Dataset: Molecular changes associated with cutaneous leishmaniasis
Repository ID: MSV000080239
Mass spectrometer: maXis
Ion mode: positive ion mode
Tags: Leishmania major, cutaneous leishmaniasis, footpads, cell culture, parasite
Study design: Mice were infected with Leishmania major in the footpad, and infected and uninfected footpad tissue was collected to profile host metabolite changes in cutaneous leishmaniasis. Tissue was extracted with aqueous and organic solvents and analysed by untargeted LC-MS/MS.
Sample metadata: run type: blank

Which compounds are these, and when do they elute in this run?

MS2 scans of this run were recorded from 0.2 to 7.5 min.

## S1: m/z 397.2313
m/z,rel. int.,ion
210.112,100,
211.115,15,
154.124,12,C9H16NO+
244.082,12,
171.152,6,
81.069,4,
262.093,4,
120.085,4,
109.104,4,
97.005,4,
Call: Ion formula C18H34N2NaO6+; adduct and structure open. Another ion of the same compound would help confirm this. RT 2.5 min.

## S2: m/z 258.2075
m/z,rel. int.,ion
240.198,100,C14H26NO2+
81.070,54,C6H9+
222.186,45,C14H24NO+
105.046,41,
93.073,40,
83.089,31,
111.083,27,
177.163,26,C13H21+
83.050,26,C5H7O+
86.061,24,C4H8NO+
Call: Ion C14H28NO3+, likely [M+H]+ of C14H27NO3; structure open. RT 3.0 min.

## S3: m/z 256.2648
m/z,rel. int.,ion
256.265,100,C16H34NO+ (precursor)
88.077,16,C4H10NO+
102.092,9,C5H12NO+
130.124,2,C7H16NO+
214.213,2,
85.099,2,
116.109,2,
129.127,2,C8H17O+
110.098,1,C7H12N+
247.092,1,
Call: Ion C16H34NO+, likely [M+H]+ of C16H33NO; structure open. Class: Fatty Acyls. RT 4.7 min.

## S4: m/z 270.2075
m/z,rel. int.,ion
95.086,100,C7H11+
91.055,92,C7H7+
81.070,87,C6H9+
79.054,66,C6H7+
93.071,62,C7H9+
83.085,47,C6H11+
119.087,41,C9H11+
121.100,41,C9H13+
235.171,40,C15H23O2+
135.082,32,C9H11O+
Call: Ion formula C15H28NO3+; adduct and structure open. RT 3.1 min.

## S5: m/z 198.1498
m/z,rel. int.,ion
198.150,100,C11H20NO2+ (precursor)
93.069,68,C7H9+
107.085,48,C8H11+
97.064,46,C6H9O+
81.069,37,C6H9+
135.117,37,C10H15+
153.129,37,C10H17O+
100.074,36,C5H10NO+
109.101,33,C8H13+
180.136,32,
Call: Ion formula C11H20NO2+; adduct and structure open. RT 2.6 min.

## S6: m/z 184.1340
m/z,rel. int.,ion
95.086,100,C7H11+
79.055,95,C6H7+
184.134,86,C10H18NO2+ (precursor)
121.101,79,C9H13+
91.055,60,C7H7+
97.102,59,C7H13+
156.137,57,C9H18NO+
97.065,53,C6H9O+
81.069,45,C6H9+
139.114,45,
Call: Ion formula C10H18NO2+; adduct and structure open. RT 2.6 min.
Possible structures (probability): 0.08 azacycloundecane-2,11-dione, O=C1CCCCCCCCC(=O)N1 as [M+H]+; 0.05 10-amino-10-oxodecanoic acid, NC(=O)CCCCCCCCC(=O)O as [M+H-H2O]+; 0.87 other

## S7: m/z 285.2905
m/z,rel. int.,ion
240.232,100,C15H30NO+
285.291,33,C17H37N2O+ (precursor)
241.237,22,
86.097,10,C5H12N+
81.071,8,C6H9+
109.104,8,
183.177,7,
95.090,5,
107.051,4,
149.137,4,
Call: Ion C17H37N2O+, likely [M+H]+ of C17H36N2O; structure open. RT 3.0 min.
Possible structures for C17H36N2O [M+H]+ (probability): 0.21 N-[3-(Dimethylamino)propyl]dodecanamide, CCCCCCCCCCCC(=O)NCCCN(C)C; 0.07 N-[2-(dimethylamino)ethyl]tridecanamide, CCCCCCCCCCCCC(=O)NCCN(C)C; 0.06 N-[3-(ethylamino)propyl]dodecanamide, CCCCCCCCCCCC(=O)NCCCNCC; 0.66 other

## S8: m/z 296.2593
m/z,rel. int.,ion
95.086,100,C7H11+
279.231,80,C18H31O2+
81.068,77,C6H9+
79.053,69,C6H7+
158.190,69,C10H24N+
186.217,42,
97.065,37,C6H9O+
149.133,35,C11H17+
107.085,34,C8H11+
123.120,33,
Call: Ion formula C18H34NO2+; adduct and structure open. RT 3.9 min.

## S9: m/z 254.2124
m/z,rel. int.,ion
95.087,100,C7H11+
79.054,76,C6H7+
81.070,74,C6H9+
93.071,47,C7H9+
107.085,30,C8H11+
121.104,24,
111.081,22,C7H11O+
94.078,21,
109.101,20,C8H13+
105.070,14,C8H9+
Call: Ion formula C15H28NO2+; adduct and structure open. RT 3.3 min.

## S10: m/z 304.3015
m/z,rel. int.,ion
91.054,100,C7H7+
304.301,16,C21H38N+ (precursor)
212.238,12,C14H30N+
92.058,6,
213.239,2,
Call: [M]+ of C21H38N: Benzododecinium, CCCCCCCCCCCC[N+](C)(C)Cc1ccccc1, or an isomer much like it. RT 3.6 min.
Possible structures for C21H38N [M]+ (probability): 0.96 Benzododecinium, CCCCCCCCCCCC[N+](C)(C)Cc1ccccc1; 0.04 other

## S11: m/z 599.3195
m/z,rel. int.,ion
98.985,100,H4O4P+
339.291,96,C21H39O3+
81.071,25,C6H9+
340.292,24,
95.086,21,C7H11+
83.086,15,C6H11+
155.013,14,
135.116,12,C10H15+
109.029,12,C6H5O2+
337.273,10,C21H37O3+
Call: Ion C27H52O12P+, likely [M+H]+ of C27H51O12P; structure open. Class: Glycerophospholipids. RT 4.4 min.

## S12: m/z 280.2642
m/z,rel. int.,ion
81.070,100,C6H9+
95.085,89,C7H11+
79.054,29,C6H7+
109.101,25,C8H13+
83.085,25,C6H11+
119.085,21,C9H11+
263.234,20,
91.053,18,C7H7+
133.100,18,C10H13+
105.069,17,C8H9+
Call: Ion formula C18H34NO+; adduct and structure open. RT 3.8 min.

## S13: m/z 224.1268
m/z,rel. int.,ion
224.126,100,C10H19NNaO3+ (precursor)
79.055,18,C6H7+
91.069,17,
117.066,15,
123.082,13,C8H11O+
109.103,12,C8H13+
190.096,11,
181.031,11,
105.067,11,
181.134,10,
Call: Ion C10H19NNaO3+, likely [M+Na]+ of C10H19NO3; structure open. Another ion of the same compound would help confirm this. RT 2.6 min.

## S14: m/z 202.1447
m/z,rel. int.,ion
184.133,100,C10H18NO2+
121.102,69,C9H13+
83.049,51,C5H7O+
81.072,51,C6H9+
93.070,44,C7H9+
79.056,35,C6H7+
95.085,33,C7H11+
156.139,29,C9H18NO+
114.128,27,C7H16N+
96.082,26,C6H10N+
Call: Ion C10H20NO3+, likely [M+H]+ of C10H19NO3; structure open. RT 2.6 min.
Possible structures for C10H19NO3 [M+H]+ (probability): 0.40 10-amino-10-oxodecanoic acid, NC(=O)CCCCCCCCC(=O)O; 0.60 other

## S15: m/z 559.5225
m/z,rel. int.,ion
95.086,100,C7H11+
81.071,91,C6H9+
280.266,80,C18H34NO+
83.085,57,C6H11+
263.237,44,C18H31O+
79.054,37,C6H7+
109.100,35,C8H13+
97.101,23,C7H13+
119.087,23,C9H11+
121.101,23,C9H13+
Call: Ion formula C36H67N2O2+; adduct and structure open. RT 4.6 min.

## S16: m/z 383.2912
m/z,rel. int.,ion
196.172,100,C12H22NO+
154.123,49,C9H16NO+
182.154,41,C11H20NO+
213.198,34,C12H25N2O+
95.085,32,C7H11+
81.071,31,C6H9+
171.151,30,C9H19N2O+
79.056,27,
185.166,27,C10H21N2O+
383.292,20,C21H39N2O4+ (precursor)
Call: Ion formula C21H39N2O4+; adduct and structure open. RT 3.0 min.

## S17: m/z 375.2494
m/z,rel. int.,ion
170.119,100,C9H16NO2+
83.086,49,C6H11+
97.102,39,C7H13+
125.096,31,C8H13O+
142.123,30,C8H16NO+
107.087,23,C8H11+
81.070,21,C6H9+
152.108,19,C9H14NO+
79.056,19,C6H7+
124.113,15,C8H14N+
Call: Ion formula C18H35N2O6+; adduct and structure open. RT 2.5 min.

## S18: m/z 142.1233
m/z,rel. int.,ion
83.086,100,C6H11+
97.101,68,C7H13+
142.123,46,C8H16NO+ (precursor)
125.096,25,C8H13O+
86.060,24,C4H8NO+
81.070,20,C6H9+
100.113,19,C6H14N+
105.071,15,
107.085,14,C8H11+
100.076,10,C5H10NO+
Call: Ion formula C8H16NO+; adduct and structure open. RT 2.5 min.

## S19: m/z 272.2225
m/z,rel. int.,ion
81.070,100,C6H9+
254.214,97,C15H28NO2+
95.086,95,C7H11+
100.076,81,C5H10NO+
79.054,52,C6H7+
105.043,47,
236.202,44,C15H26NO+
93.069,43,C7H9+
255.217,40,
135.120,34,
Call: Ion C15H30NO3+, likely [M+H]+ of C15H29NO3; structure open. RT 3.2 min.
Possible structures for C15H29NO3 [M+H]+ (probability): 0.05 CCNC(=O)CCCCCCCCCCCC(=O)O (in silico); 0.04 CN(C)C(=O)CCCCCCCCCCCC(=O)O (in silico); 0.03 14-(methylamino)-14-oxotetradecanoic acid, CNC(=O)CCCCCCCCCCCCC(=O)O; 0.88 other

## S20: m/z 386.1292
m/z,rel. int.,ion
229.110,100,
386.127,30,C18H20N5O3S+ (precursor)
230.113,21,
106.066,19,C7H8N+
92.049,16,C6H6N+
231.123,14,
133.076,11,C8H9N2+
162.106,11,
215.092,10,
214.085,10,
Call: Ion C18H20N5O3S+, likely [M+H]+ of C18H19N5O3S; structure open. RT 3.2 min.
Possible structures for C18H19N5O3S [M+H]+ (probability): 0.10 COc1cc(NS(=O)(=O)c2ccc(N)cc2)nc(N(C)c2ccccc2)n1 (in silico); 0.90 other

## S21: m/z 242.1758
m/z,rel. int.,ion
95.087,100,C7H11+
79.054,91,C6H7+
81.070,90,C6H9+
91.054,70,C7H7+
189.126,69,C13H17O+
161.132,43,C12H17+
105.045,41,
93.070,32,C7H9+
95.047,28,
171.114,27,
Call: Ion formula C13H24NO3+; adduct and structure open. RT 2.8 min.

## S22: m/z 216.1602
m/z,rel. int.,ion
198.150,100,C11H20NO2+
135.118,70,C10H15+
180.141,37,C11H18NO+
79.053,35,C6H7+
93.070,33,C7H9+
152.143,32,C10H18N+
95.085,25,C7H11+
107.086,23,C8H11+
170.155,22,C10H20NO+
153.128,17,C10H17O+
Call: Ion C11H22NO3+, likely [M+H]+ of C11H21NO3; structure open. RT 2.6 min.
Possible structures for C11H21NO3 [M+H]+ (probability): 0.19 11-amino-11-oxoundecanoic acid, NC(=O)CCCCCCCCCC(=O)O (in silico); 0.03 11-amino-2-oxoundecanoic acid, NCCCCCCCCCC(=O)C(=O)O; 0.78 other

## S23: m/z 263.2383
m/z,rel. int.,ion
95.086,100,C7H11+
81.070,88,C6H9+
79.054,45,C6H7+
263.237,36,C18H31O+ (precursor)
107.084,31,C8H11+
93.070,28,C7H9+
134.105,26,
133.112,13,
83.052,12,
82.073,11,
Call: Ion formula C18H31O+; adduct and structure open. RT 4.6 min.

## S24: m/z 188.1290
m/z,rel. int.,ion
83.086,100,C6H11+
79.055,59,C6H7+
125.097,52,C8H13O+
170.118,52,C9H16NO2+
97.102,41,C7H13+
81.070,35,C6H9+
107.086,32,C8H11+
124.113,23,C8H14N+
152.107,23,C9H14NO+
142.124,23,C8H16NO+
Call: Ion C9H18NO3+, likely [M+H]+ of C9H17NO3; structure open. RT 2.5 min.
Possible structures for C9H17NO3 [M+H]+ (probability): 0.20 9-amino-9-oxononanoic acid, NC(=O)CCCCCCCC(=O)O; 0.80 other

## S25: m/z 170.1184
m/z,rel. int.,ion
79.055,100,C6H7+
83.086,57,C6H11+
124.113,53,C8H14N+
81.071,52,C6H9+
107.086,45,C8H11+
125.097,41,C8H13O+
86.061,27,C4H8NO+
142.123,23,C8H16NO+
97.101,22,C7H13+
100.112,18,C6H14N+
Call: Ion formula C9H16NO2+; adduct and structure open. RT 2.5 min.

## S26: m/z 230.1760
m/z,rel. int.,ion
212.167,100,C12H22NO2+
83.087,78,C6H11+
184.171,59,C11H22NO+
81.071,57,C6H9+
166.162,54,
142.161,43,C9H20N+
93.067,43,
86.061,35,C4H8NO+
83.048,34,C5H7O+
125.098,32,C8H13O+
Call: Ion C12H24NO3+, likely [M+H]+ of C12H23NO3; structure open. RT 2.8 min.

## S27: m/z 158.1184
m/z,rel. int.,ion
95.086,100,C7H11+
79.021,32,
79.055,14,C6H7+
141.092,8,C8H13O2+
97.063,6,
93.071,6,C7H9+
96.085,5,
115.967,4,
74.938,4,
81.068,4,
Call: Ion formula C8H16NO2+; adduct and structure open. RT 2.4 min.

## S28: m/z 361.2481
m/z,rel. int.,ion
361.245,100,C19H34N2NaO3+ (precursor)
95.086,24,C7H11+
105.046,17,C6H5N2+
91.055,12,C7H7+
109.099,12,
98.097,9,C6H12N+
359.188,9,
97.066,8,C6H9O+
330.846,8,
270.127,7,
Call: Ion formula C19H34N2NaO3+; adduct and structure open. Another ion of the same compound would help confirm this. RT 2.9 min.

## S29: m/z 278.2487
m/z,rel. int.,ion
81.071,100,C6H9+
95.086,78,C7H11+
149.027,39,
107.085,29,C8H11+
91.053,28,C7H7+
93.069,23,C7H9+
79.055,22,C6H7+
105.047,18,
131.089,17,
121.100,17,C9H13+
Call: Ion formula C18H32NO+; adduct and structure open. RT 4.3 min.

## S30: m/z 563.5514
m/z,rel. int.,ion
83.086,100,C6H11+
282.280,93,C18H36NO+
125.097,45,C8H13O+
97.101,45,C7H13+
95.085,41,C7H11+
111.082,32,C7H11O+
100.077,31,C5H10NO+
93.069,29,C7H9+
81.070,28,C6H9+
83.049,26,C5H7O+
Call: Ion formula C36H71N2O2+; adduct and structure open. RT 4.9 min.

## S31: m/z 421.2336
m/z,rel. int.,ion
421.234,100,C18H39NaO7P+ (precursor)
321.145,50,C12H27NaO6P+
146.982,18,C2H5NaO4P+
221.057,15,
376.260,8,
203.046,7,
322.146,5,
141.087,2,
209.136,2,
84.088,2,
Call: [M+Na]+ of C18H39O7P. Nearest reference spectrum Tri(butoxyethyl)phosphate, CCCCOCCOP(=O)(OCCOCCCC)OCCOCCCC; the fit is partial, so an isomer is as likely. RT 4.2 min.

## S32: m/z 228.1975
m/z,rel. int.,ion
81.070,100,C6H9+
95.086,73,C7H11+
79.055,52,C6H7+
93.071,23,C7H9+
86.061,16,C4H8NO+
211.170,16,C13H23O2+
91.055,15,C7H7+
175.151,14,
74.941,12,
111.082,11,C7H11O+
Call: Ion formula C13H26NO2+; adduct and structure open. RT 3.1 min.

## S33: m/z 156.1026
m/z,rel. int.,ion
95.087,100,C7H11+
79.023,54,
105.047,46,
128.108,42,C7H14NO+
83.087,34,C6H11+
81.070,33,C6H9+
93.070,31,C7H9+
86.098,28,C5H12N+
111.081,26,C7H11O+
139.077,25,C8H11O2+
Call: Ion formula C8H14NO2+; adduct and structure open. RT 2.4 min.
Possible structures for C8H13NO2 [M+H]+ (probability): 0.08 Bemegride, CCC1(C)CC(=O)NC(=O)C1; 0.04 (3-ethylcyclobuten-1-yl)methyl carbamate, CCC1C=C(COC(N)=O)C1; 0.04 (3-methylcyclohex-2-en-1-yl) carbamate, CC1=CC(OC(N)=O)CCC1; 0.84 other

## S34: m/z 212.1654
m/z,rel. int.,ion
212.166,100,C12H22NO2+ (precursor)
83.086,91,C6H11+
81.070,60,C6H9+
166.160,58,C11H20N+
79.054,50,C6H7+
194.159,46,
93.068,33,
149.136,31,
114.091,25,C6H12NO+
86.060,25,C4H8NO+
Call: Ion formula C12H22NO2+; adduct and structure open. RT 2.8 min.
